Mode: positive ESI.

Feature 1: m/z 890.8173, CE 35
{"peaks": [[95.0854, 6, "C7H11+"], [265.2527, 4, "C18H33O+"], [591.5353, 100, "C38H71O4+"], [603.5355, 53, "C39H71O4+"]]}
Result: [M+NH4]+ of TG 53:2, C56H104O6 (rule-based lipid annotation). Retention 13.0 min.

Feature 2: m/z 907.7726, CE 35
{"peaks": [[95.0854, 1, "C7H11+"], [100.8620, 1], [100.8662, 2], [265.2533, 1, "C18H33O+"], [601.5200, 1, "C39H69O4+"], [603.5353, 3, "C39H71O4+"], [605.5493, 1], [623.5028, 2, "C39H68NaO4+"], [625.5172, 4], [907.7729, 100, "precursor"]]}
Result: Ion formula probably C57H104NaO6+. Retention 13.0 min.

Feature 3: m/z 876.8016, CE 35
{"peaks": [[95.0854, 8, "C7H11+"], [109.1010, 5, "C8H13+"], [265.2527, 5, "C18H33O+"], [575.5034, 6, "C37H67O4+"], [577.5191, 100, "C37H69O4+"], [603.5350, 56, "C39H71O4+"]]}
Result: Level 3: TG 52:2 | C55H102O6 | [M+NH4]+. Retention 13.1 min.

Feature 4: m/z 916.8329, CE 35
{"peaks": [[95.0854, 8, "C7H11+"], [109.1010, 5, "C8H13+"], [121.1011, 5], [135.1168, 4], [589.5193, 7, "C38H69O4+"], [601.5195, 8, "C39H69O4+"], [603.5354, 48, "C39H71O4+"], [617.5509, 100, "C40H73O4+"], [619.5668, 10, "C40H75O4+"], [629.5505, 6, "C41H73O4+"]]}
Result: triacylglycerol; TG 55:3; C58H106O6; [M+NH4]+. Retention 13.1 min.

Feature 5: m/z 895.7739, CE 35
{"peaks": [[95.0855, 1, "C7H11+"], [109.1010, 1, "C8H13+"], [121.1013, 1], [591.5361, 3, "C38H71O4+"], [603.5361, 2, "C39H71O4+"], [613.5188, 3], [625.5180, 2, "C39H70NaO4+"], [895.7739, 100, "precursor"]]}
Result: Likely formula C56H104O6 ([M+Na]+, ion C56H104NaO6+). (p = 0.99). Retention 13.1 min.

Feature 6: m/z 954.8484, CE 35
{"peaks": [[95.0854, 23, "C7H11+"], [133.0859, 13], [577.5205, 29, "C37H69O4+"], [603.5354, 44, "C39H71O4+"], [605.5519, 45, "C39H73O4+"], [629.5524, 12, "C41H73O4+"], [631.5665, 15, "C41H75O4+"], [653.5513, 38, "C43H73O4+"], [655.5673, 100, "C43H75O4+"], [681.5834, 25, "C45H77O4+"]]}
Result: Lipid: TG 58:5 (C61H108O6, [M+NH4]+). Retention 13.1 min.

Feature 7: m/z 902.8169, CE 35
{"peaks": [[95.0853, 7, "C7H11+"], [109.1010, 4, "C8H13+"], [121.1010, 5], [265.2526, 4, "C18H33O+"], [339.2899, 7, "C21H39O3+"], [601.5194, 18, "C39H69O4+"], [603.5352, 100, "C39H71O4+"], [605.5507, 17, "C39H73O4+"]]}
Result: Level 3: TG 54:3 | C57H104O6 | [M+NH4]+. Retention 13.1 min.

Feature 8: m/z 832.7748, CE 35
{"peaks": [[89.0595, 23], [95.0854, 7, "C7H11+"], [109.1009, 4, "C8H13+"], [133.0858, 22], [177.1120, 8], [313.3103, 6, "C20H41O2+"], [547.4731, 17, "C35H63O4+"], [549.4880, 12, "C35H65O4+"], [575.5036, 100, "C37H67O4+"], [815.6086, 10]]}
Result: Likely formula C53H98O5 ([M+NH4]+, ion C53H102NO5+). (p = 0.95). Retention 13.1 min.

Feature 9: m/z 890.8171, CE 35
{"peaks": [[95.0854, 9, "C7H11+"], [109.1011, 5, "C8H13+"], [121.1011, 4], [265.2528, 5, "C18H33O+"], [577.5199, 12, "C37H69O4+"], [589.5200, 7, "C38H69O4+"], [591.5352, 100, "C38H71O4+"], [603.5356, 48, "C39H71O4+"], [605.5509, 4, "C39H73O4+"], [617.5512, 12, "C40H73O4+"]]}
Result: Lipid: TG 53:2 (C56H104O6, [M+NH4]+). Retention 13.1 min.

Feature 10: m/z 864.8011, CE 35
{"peaks": [[95.0855, 12, "C7H11+"], [97.1011, 5, "C7H13+"], [109.1012, 8, "C8H13+"], [123.1168, 4, "C9H15+"], [551.5046, 5, "C35H67O4+"], [563.5044, 22, "C36H67O4+"], [565.5198, 100, "C36H69O4+"], [577.5199, 85, "C37H69O4+"], [591.5353, 98, "C38H71O4+"], [605.5513, 13, "C39H73O4+"]]}
Result: [M+NH4]+ of TG 51:1, C54H102O6 (rule-based lipid annotation). Retention 13.1 min.

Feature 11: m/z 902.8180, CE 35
{"peaks": [[95.0854, 6, "C7H11+"], [601.5200, 10, "C39H69O4+"], [603.5355, 100, "C39H71O4+"], [605.5504, 13, "C39H73O4+"]]}
Result: Level 3: TG 54:3 | C57H104O6 | [M+NH4]+. Retention 13.1 min.

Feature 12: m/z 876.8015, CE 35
{"peaks": [[95.0855, 7, "C7H11+"], [109.1012, 4, "C8H13+"], [121.1012, 4], [575.5043, 6, "C37H67O4+"], [576.5079, 6], [577.5195, 100, "C37H69O4+"], [579.5297, 5], [603.5352, 54, "C39H71O4+"]]}
Result: [M+NH4]+ of TG 52:2, C55H102O6 (rule-based lipid annotation). Only the total of carbons and double bonds is known. Retention 13.1 min.

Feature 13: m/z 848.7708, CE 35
{"peaks": [[95.0856, 6, "C7H11+"], [239.2359, 5, "C16H31O+"], [549.4886, 100, "C35H65O4+"], [551.5037, 17, "C35H67O4+"], [575.5043, 97, "C37H67O4+"], [577.5191, 49, "C37H69O4+"], [603.5353, 21, "C39H71O4+"], [609.0261, 6], [784.2433, 5], [835.4114, 5]]}
Result: [M+NH4]+ of TG 50:2, C53H98O6 (rule-based lipid annotation). Retention 13.1 min.

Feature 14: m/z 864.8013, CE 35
{"peaks": [[95.0852, 13, "C7H11+"], [109.1009, 8, "C8H13+"], [265.2527, 5, "C18H33O+"], [551.5036, 5, "C35H67O4+"], [563.5046, 35, "C36H67O4+"], [565.5200, 99, "C36H69O4+"], [577.5203, 82, "C37H69O4+"], [579.5345, 7, "C37H71O4+"], [591.5356, 100, "C38H71O4+"], [605.5516, 20, "C39H73O4+"]]}
Result: Level 3: TG 51:1 | C54H102O6 | [M+NH4]+. Retention 13.2 min.

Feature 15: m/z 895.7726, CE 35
{"peaks": [[95.0857, 1, "C7H11+"], [109.1012, 1, "C8H13+"], [591.5362, 3, "C38H71O4+"], [603.5350, 2, "C39H71O4+"], [611.5024, 1, "C38H68NaO4+"], [613.5172, 3], [625.5165, 2, "C39H70NaO4+"], [627.5358, 1, "C41H71O4+"], [895.7732, 100, "precursor"]]}
Result: Likely formula C56H104O6 ([M+Na]+, ion C56H104NaO6+). (p = 0.98). Retention 13.2 min.

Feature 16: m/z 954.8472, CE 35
{"peaks": [[95.0852, 16, "C7H11+"], [109.1011, 10, "C8H13+"], [133.0856, 19], [216.9228, 10], [226.9512, 11], [315.2677, 23, "C22H35O+"], [341.3046, 11, "C21H41O3+"], [605.5488, 100, "C39H73O4+"], [653.5489, 68, "C43H73O4+"], [655.5648, 53, "C43H75O4+"]]}
Result: Lipid: TG 58:5 (C61H108O6, [M+NH4]+). Only the total of carbons and double bonds is known. Retention 13.2 min.

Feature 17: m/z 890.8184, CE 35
{"peaks": [[95.0854, 7, "C7H11+"], [109.1010, 4, "C8H13+"], [265.2527, 4, "C18H33O+"], [577.5198, 11, "C37H69O4+"], [589.5194, 12, "C38H69O4+"], [591.5353, 100, "C38H71O4+"], [593.5515, 5, "C38H73O4+"], [603.5355, 42, "C39H71O4+"], [605.5511, 9, "C39H73O4+"], [617.5513, 12, "C40H73O4+"]]}
Result: Lipid: TG 53:2 (C56H104O6, [M+NH4]+). Retention 13.2 min.

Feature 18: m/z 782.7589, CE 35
{"peaks": [[185.9262, 18], [207.1237, 19], [227.1283, 18, "C12H19O4+"], [242.2061, 18], [336.0080, 20], [339.0443, 22], [509.4943, 74, "C33H65O3+"], [523.4701, 31], [537.5255, 100, "C35H69O3+"], [565.5542, 23, "C37H73O3+"]]}
Result: Ion formula probably C49H100NO5+. Retention 13.2 min.

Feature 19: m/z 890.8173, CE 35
{"peaks": [[95.0854, 13, "C7H11+"], [121.1011, 8], [573.4894, 9], [577.5204, 35, "C37H69O4+"], [589.5205, 19, "C38H69O4+"], [591.5359, 100, "C38H71O4+"], [593.5522, 10, "C38H73O4+"], [603.5359, 44, "C39H71O4+"], [605.5503, 9, "C39H73O4+"], [617.5518, 25, "C40H73O4+"]]}
Result: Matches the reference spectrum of TG 53:2: C56H104O6, ion [M+NH4]+. Retention 13.2 min.

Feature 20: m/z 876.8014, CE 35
{"peaks": [[95.0854, 4, "C7H11+"], [133.0858, 9], [177.1122, 4], [575.5042, 4, "C37H67O4+"], [577.5194, 100, "C37H69O4+"], [603.5353, 52, "C39H71O4+"], [859.6351, 4]]}
Result: [M+NH4]+ of TG 52:2, C55H102O6 (rule-based lipid annotation). Retention 13.2 min.

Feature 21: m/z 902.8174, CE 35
{"peaks": [[95.0855, 6, "C7H11+"], [121.1012, 4], [265.2531, 5, "C18H33O+"], [601.5207, 6, "C39H69O4+"], [602.5242, 6], [603.5355, 100, "C39H71O4+"], [605.5478, 7, "C39H73O4+"]]}
Result: Lipid: TG 54:3 (C57H104O6, [M+NH4]+). Retention 13.2 min.

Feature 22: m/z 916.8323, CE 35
{"peaks": [[95.0854, 7, "C7H11+"], [109.1010, 5, "C8H13+"], [121.1011, 5], [135.1168, 4], [265.2529, 5, "C18H33O+"], [601.5187, 6, "C39H69O4+"], [603.5356, 54, "C39H71O4+"], [617.5514, 100, "C40H73O4+"], [619.5671, 9, "C40H75O4+"]]}
Result: Level 3: TG 55:3 | C58H106O6 | [M+NH4]+. Retention 13.3 min.

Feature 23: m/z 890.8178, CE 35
{"peaks": [[95.0854, 15, "C7H11+"], [109.1011, 11, "C8H13+"], [573.4882, 16], [577.5195, 62, "C37H69O4+"], [589.5194, 11, "C38H69O4+"], [591.5350, 100, "C38H71O4+"], [599.5039, 15], [603.5347, 40, "C39H71O4+"], [617.5515, 32, "C40H73O4+"], [855.7436, 11]]}
Result: triacylglycerol; TG 53:2; C56H104O6; [M+NH4]+. Only the total of carbons and double bonds is known. Retention 13.3 min.

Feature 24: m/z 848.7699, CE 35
{"peaks": [[141.1535, 8], [205.2433, 12], [210.7846, 11], [256.3088, 11], [277.2708, 12], [549.4885, 100, "C35H65O4+"], [551.5041, 15, "C35H67O4+"], [575.5042, 62, "C37H67O4+"], [577.5188, 50, "C37H69O4+"], [603.5308, 24]]}
Result: Lipid: TG 50:2 (C53H98O6, [M+NH4]+). Retention 13.3 min.

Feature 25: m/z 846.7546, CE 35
{"peaks": [[95.0855, 19, "C7H11+"], [121.1011, 13], [531.8052, 11], [547.4729, 84, "C35H63O4+"], [549.4886, 100, "C35H65O4+"], [573.4888, 66, "C37H65O4+"], [575.5038, 83, "C37H67O4+"], [601.5189, 29, "C39H69O4+"], [603.5366, 20, "C39H71O4+"], [610.4677, 10]]}
Result: Lipid: TG 50:3 (C53H96O6, [M+NH4]+). Retention 13.3 min.

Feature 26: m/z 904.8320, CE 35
{"peaks": [[95.0854, 8, "C7H11+"], [109.1011, 4, "C8H13+"], [265.2527, 4, "C18H33O+"], [577.5197, 26, "C37H69O4+"], [603.5355, 45, "C39H71O4+"], [605.5507, 100, "C39H73O4+"], [631.5667, 26, "C41H75O4+"]]}
Result: triacylglycerol; TG 54:2; C57H106O6; [M+NH4]+. Retention 13.3 min.

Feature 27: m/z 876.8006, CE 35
{"peaks": [[95.0854, 12, "C7H11+"], [109.1010, 8, "C8H13+"], [123.1169, 4, "C9H15+"], [551.5044, 12, "C35H67O4+"], [577.5196, 86, "C37H69O4+"], [578.5231, 10], [579.5342, 79, "C37H71O4+"], [591.5341, 5, "C38H71O4+"], [604.5380, 6], [605.5504, 100, "C39H73O4+"]]}
Result: Likely formula C55H102O6 ([M+NH4]+, ion C55H106NO6+). (p = 0.98). Retention 13.3 min.

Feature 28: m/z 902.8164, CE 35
{"peaks": [[95.0854, 6, "C7H11+"], [121.1010, 5], [133.0861, 4], [135.1166, 5], [265.2528, 4, "C18H33O+"], [601.5214, 8, "C39H69O4+"], [602.5234, 6], [603.5353, 100, "C39H71O4+"], [605.5491, 7, "C39H73O4+"]]}
Result: Lipid: TG 54:3 (C57H104O6, [M+NH4]+). Retention 13.3 min.

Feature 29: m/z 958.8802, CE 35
{"peaks": [[161.9826, 30], [268.8529, 31], [440.1339, 32], [602.5230, 40], [603.5328, 55, "C39H71O4+"], [631.5556, 55, "C40H73NO4+•"], [657.5828, 39, "C43H77O4+"], [658.5875, 100, "C43H78O4+•"], [659.5919, 66], [661.6018, 38, "C42H79NO4+•"]]}
Result: Ion formula C61H116NO6+; adduct and structure open. (p = 0.98). Retention 13.3 min.

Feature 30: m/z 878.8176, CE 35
{"peaks": [[95.0855, 16, "C7H11+"], [109.1012, 10, "C8H13+"], [133.0860, 19], [177.1124, 10], [577.5203, 45, "C37H69O4+"], [578.5234, 96], [579.5322, 50, "C37H71O4+"], [580.5376, 77], [605.5499, 47, "C39H73O4+"], [606.5544, 100]]}
Result: Lipid: TG 52:1 (C55H104O6, [M+NH4]+). Retention 13.3 min.

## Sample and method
Species: Homo sapiens
Instrument: Obitrap ID-X Tribrid
This injection: method: reversed-phase C18, positive ESI, lipidomics; time: 2-10 days (fresh, pre-placement); clinical group: deceased body donor; decomposition stage: Fresh; material: tibial bone
Data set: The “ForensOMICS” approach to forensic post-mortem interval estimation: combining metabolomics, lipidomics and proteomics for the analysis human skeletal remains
